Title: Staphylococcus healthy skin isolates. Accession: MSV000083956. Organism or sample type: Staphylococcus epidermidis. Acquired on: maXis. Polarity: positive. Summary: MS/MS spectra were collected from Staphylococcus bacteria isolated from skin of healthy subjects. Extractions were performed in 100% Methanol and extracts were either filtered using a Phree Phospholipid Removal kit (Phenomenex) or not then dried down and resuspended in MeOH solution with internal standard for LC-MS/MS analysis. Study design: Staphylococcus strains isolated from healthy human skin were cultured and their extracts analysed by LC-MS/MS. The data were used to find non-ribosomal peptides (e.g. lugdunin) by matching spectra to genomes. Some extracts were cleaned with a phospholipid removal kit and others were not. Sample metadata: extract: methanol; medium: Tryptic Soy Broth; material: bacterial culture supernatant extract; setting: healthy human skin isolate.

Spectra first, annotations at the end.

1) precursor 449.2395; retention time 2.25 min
- M (5-30%): 86.097 [C5H12N+] 120.082 [C8H10N+] 171.114 [C8H15N2O2+] 181.097 [C9H13N2O2+] 188.109 201.123 [C9H17N2O3+] 207.116 [C16H15+] 215.137 [C10H19N2O3+] 229.099 235.111 [C17H15O+] 236.110 [C9H18NO6+] 244.131 281.113 [C13H17N2O5+] 334.179 431.188 447.230
- S (above 30% of base peak): 187.108 [C8H15N2O3+] 279.134 [C14H19N2O4+]
2) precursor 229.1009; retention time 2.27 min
- M (5-30%): 182.101 229.101 [precursor]
- S (above 30% of base peak): 181.098 [C9H13N2O2+ (loss of CH4S)]
3) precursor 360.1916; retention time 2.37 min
- W (below 5%): 197.075 215.141
- M (5-30%): 116.072 [C5H10NO2+] 120.084 158.122 169.077 [C11H9N2+] 189.127 [C13H17O+] 215.080 [C12H11N2O2+] 218.136 229.111 229.157 [C16H21O+] 243.138 [C16H19O2+] 246.134 247.145 [C14H19N2O2+]
- S (above 30% of base peak): 217.133 [C13H17N2O+] 245.127 [C14H17N2O2+] 263.139 [C14H19N2O3+ (loss of C5H7NO)] 360.193 [precursor]
4) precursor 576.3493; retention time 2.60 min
- W (below 5%): 110.072 [C5H8N3+] 116.071 [C5H10NO2+] 178.132 [C10H16N3+] 184.155 206.129 [C11H16N3O+] 212.149 224.157 229.154 [C11H21N2O3+] 252.153 327.211 461.286 462.287
- M (5-30%): 183.150 [C10H19N2O+] 211.144 [C11H19N2O2+] 223.156 251.151 326.207
- S (above 30% of base peak): 576.350 [precursor]
5) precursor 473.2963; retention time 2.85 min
- W (below 5%): 197.129 [C10H17N2O2+]
- M (5-30%): 86.097 [C5H12N+] 216.144 229.156 232.173 244.131 342.201 [C16H28N3O5+] 357.221 455.286 [C22H39N4O6+ (loss of H2O)]
- S (above 30% of base peak): 215.139 [C10H19N2O3+] 231.170 [C11H23N2O3+] 243.134 [C11H19N2O4+] 356.217 [C17H30N3O5+] 473.296 [precursor]
6) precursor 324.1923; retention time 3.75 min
- W (below 5%): 110.065 150.090 [C9H12NO+] 164.098 179.089 213.169 215.127 [C11H19O4+] 219.056 244.133 [C15H18NO2+ (loss of CH8N2O2)] 253.025 276.150 295.998 301.100 306.214
- M (5-30%): 151.124 [C9H15N2+] 152.097 207.111 [C11H15N2O2+]
- S (above 30% of base peak): 179.118 [C10H15N2O+] 324.191 [precursor]
7) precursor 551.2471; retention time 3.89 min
- W (below 5%): 120.062 [C5H8F2N+] 185.064 283.101 305.086 364.190
- M (5-30%): 116.067 227.115 229.154 230.110 235.149 255.115 323.096 326.197 [C18H24N5O+] 341.118 420.149 438.161 [C22H19F3N7+] 533.239 [C28H28F3N8+ (loss of H2O)]
- S (above 30% of base peak): 551.249 [precursor]
8) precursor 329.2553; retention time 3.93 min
- W (below 5%): 95.090 112.083 114.097 115.087 [C5H11N2O+] 116.068 172.170 [C10H22NO+] 176.125 225.231 [C14H29N2+] 226.215 [C14H28NO+] 269.227 271.203 311.256 312.127
- M (5-30%): 158.093 175.122 [C11H15N2+] 270.208 [C15H28NO3+ (loss of CH5N3)] 312.229 [C16H30N3O3+ (loss of NH3)]
- S (above 30% of base peak): 329.255 [precursor]

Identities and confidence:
1 (449.2395): Likely formula C22H32N4O6 ([M+H]+, ion C22H33N4O6+).
2 (229.1009): Likely formula C10H16N2O2S ([M+H]+, ion C10H17N2O2S+).
Candidates for C10H16N2O2S [M+H]+, with the chance of each: cyclo(methionylpropyl), CSCCC1NC(=O)C2CCCN2C1=O 35%; CSCCc1ncc(C(C)C)n(O)c1=O 3%; other 62%
3 (360.1916): Likely formula C19H25N3O4 ([M+H]+, ion C19H26N3O4+).
Candidates for C19H25N3O4 [M+H]+, with the chance of each: Pro-Phe-Pro, O=C(NC(Cc1ccccc1)C(=O)N1CCCC1C(=O)O)C1CCCN1 53%; Phe-Pro-Pro, NC(Cc1ccccc1)C(=O)N1CCCC1C(=O)N1CCCC1C(=O)O 10%; other 37%
4 (576.3493): Likely formula C28H45N7O6 ([M+H]+, ion C28H46N7O6+). Class: Polypeptides. Estimated probability 1.00.
Candidates for C28H45N7O6 [M+H]+, with the chance of each: CC(C)CC(NC(=O)C1CCCN1C(=O)C(CC(C)C)NC(=O)C(N)Cc1cnc[nH]1)C(=O)N1CCCC1C(=O)O 13%; CCC(C)C(NC(=O)C1CCCN1C(=O)C(NC(=O)C(N)Cc1cnc[nH]1)C(C)CC)C(=O)N1CCCC1C(=O)O (in silico) 4%; CCC(C)C(NC(=O)C(N)Cc1cnc[nH]1)C(=O)N1CCCC1C(=O)NC(CC(C)C)C(=O)N1CCCC1C(=O)O (in silico) 3%; other 80%
5 (473.2963): Likely formula C22H40N4O7 ([M+H]+, ion C22H41N4O7+).
6 (324.1923): The ion is C16H26N3O4+. Class: Carboxylic acids and derivatives. Estimated probability 0.99.
7 (551.2471): Best formula C28H29F3N8O as [M+H]+; not identified further.
8 (329.2553): Tentative: C10:0 N-Acyl Arginine (C16H32N4O3, [M+H]+), CCCCCCCCCC(=O)NC(CCCN=C(N)N)C(=O)O, or a close isomer.
